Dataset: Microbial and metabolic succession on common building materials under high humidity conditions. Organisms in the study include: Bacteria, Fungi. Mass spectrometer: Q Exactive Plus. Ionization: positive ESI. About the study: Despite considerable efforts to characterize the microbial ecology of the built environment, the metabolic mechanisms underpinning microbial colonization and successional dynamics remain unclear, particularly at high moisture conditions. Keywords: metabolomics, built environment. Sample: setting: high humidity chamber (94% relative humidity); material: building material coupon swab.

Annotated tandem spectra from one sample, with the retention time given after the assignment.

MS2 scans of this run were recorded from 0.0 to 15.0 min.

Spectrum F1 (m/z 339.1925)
LARGE [above 30% of base peak]	141.9580 / 253.1942 [C19H25+ loss of CH3NaO3] / 321.1794
MEDIUM [5-30%]	81.0703 [C6H9+] / 95.0859 [C7H11+] / 107.0859 [C8H11+] / 113.9641 / 113.9761 / 114.0913 / 131.0852 [C10H11+] / 133.1010 [C10H13+] / 149.0230 [C8H5O3+] / 159.9696 / 170.0023 / 188.0127 / 211.1485 [C16H19+] / 212.0495 / 264.1010 / 274.0956 / 299.2008 [C20H27O2+ loss of HNaO] / 322.2473 / 330.7266
Result: Composition C20H28NaO3+; not identified further. Another ion of the same compound would help confirm this. RT = 9.3 min

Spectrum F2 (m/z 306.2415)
LARGE [above 30% of base peak]	133.0645 [C9H9O+] / 133.1009 [C10H13+] / 197.1320 / 211.1475 [C16H19+ loss of C3H13NO2] / 253.1943 [C19H25+ loss of 2 H2O + NH3]
MEDIUM [5-30%]	81.0702 [C6H9+] / 134.0682 / 155.0851 [C12H11+] / 159.1166 [C12H15+] / 171.1165 / 173.1317 [C13H17+] / 185.1320 / 198.1352 / 201.1633 [C15H21+] / 227.1789 [C17H23+ loss of C2H9NO2] / 254.1975 / 287.2210 / 288.2178
SMALL [below 5%]	75.0267 / 147.1158 [C11H15+] / 212.1511 / 271.2068 [C19H27O+ loss of H2O + NH3]
Result: Likely formula C19H28O2 ([M+NH4]+, ion C19H32NO2+). RT = 9.7 min

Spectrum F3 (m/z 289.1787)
LARGE [above 30% of base peak]	95.0857 [C7H11+] / 109.1012 [C8H13+] / 119.0858 [C9H11+] / 135.1169 [C10H15+] / 215.1432 [C15H19O+ loss of C3H6O2] / 243.1369 [C16H19O2+ loss of C2H6O] / 243.1734 [C17H23O+ loss of CH2O2] / 271.1687 [C18H23O2+ loss of H2O] / 271.2054
MEDIUM [5-30%]	85.0651 [C5H9O+] / 93.0701 [C7H9+] / 107.0855 [C8H11+] / 121.1010 [C9H13+] / 131.0852 [C10H11+] / 133.1010 [C10H13+] / 145.1009 [C11H13+] / 159.1160 [C12H15+] / 211.1482 [C16H19+ loss of C2H6O3] / 225.1622 / 229.1587 [C16H21O+ loss of C2H4O2] / 243.2103 / 289.1817 [C18H25O3+ (precursor)]
Result: Composition C18H25O3+; not identified further. RT = 9.1 min

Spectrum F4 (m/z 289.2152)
LARGE [above 30% of base peak]	289.2149 [C19H29O2+ (precursor)]
MEDIUM [5-30%]	85.0652 [C5H9O+] / 95.0857 [C7H11+] / 97.0655 [C6H9O+] / 107.0857 [C8H11+] / 109.1014 [C8H13+] / 119.0857 [C9H11+] / 131.0857 [C10H11+] / 135.0804 [C9H11O+] / 135.1168 [C10H15+] / 145.1006 [C11H13+] / 153.1268 [C10H17O+] / 196.1203 / 215.1434 [C15H19O+ loss of C4H10O] / 229.1583 [C16H21O+ loss of C3H8O] / 243.1381 / 243.1738 [C17H23O+ loss of C2H6O] / 243.2100 [C18H27+ loss of CH2O2] / 271.2056 [C19H27O+ loss of H2O]
SMALL [below 5%]	69.0705 [C5H9+] / 132.0888 / 158.1041
Result: Composition C19H29O2+; not identified further. RT = 9.1 min

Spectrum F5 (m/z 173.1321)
LARGE [above 30% of base peak]	109.1018 [C8H13+ loss of C5H4] / 131.0853 [C10H11+ loss of C3H6] / 173.1316 [C13H17+ (precursor)]
MEDIUM [5-30%]	51.0198 / 67.0550 [C5H7+] / 103.0841 / 117.0215 / 155.0692
Result: Composition C13H17+; not identified further. RT = 10.2 min

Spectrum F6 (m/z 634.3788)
LARGE [above 30% of base peak]	171.1012 [C9H15O3+] / 227.1274 [C12H19O4+] / 241.1425 [C13H21O4+]
MEDIUM [5-30%]	62.9638 / 97.1016 [C7H13+] / 125.0962 [C8H13O+] / 139.1118 [C9H15O+] / 153.0913 [C9H13O2+] / 185.1176 [C10H17O3+] / 189.1121 [C9H17O4+] / 203.1278 [C10H19O4+] / 245.1370 [C12H21O5+] / 250.9896 / 352.2978 / 355.9642 / 397.2208 [C21H33O7+] / 411.2379 [C22H35O7+] / 429.2511
Result: Likely formula C31H52O12 ([M+NH4]+, ion C31H56NO12+). RT = 9.2 min

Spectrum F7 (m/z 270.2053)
LARGE [above 30% of base peak]	107.0856 [C8H11+] / 207.1737 [C14H23O+ loss of CH5NO2]
MEDIUM [5-30%]	57.0705 [C4H9+] / 85.0652 [C5H9O+] / 91.0544 [C7H7+] / 105.0699 [C8H9+] / 115.9639 / 119.0858 [C9H11+] / 133.1011 [C10H13+] / 189.1629 [C14H21+ loss of CH7NO3] / 206.9408 / 208.1776 / 230.2110
SMALL [below 5%]	253.1258
Result: Likely formula C15H24O3 ([M+NH4]+, ion C15H28NO3+). RT = 9.2 min
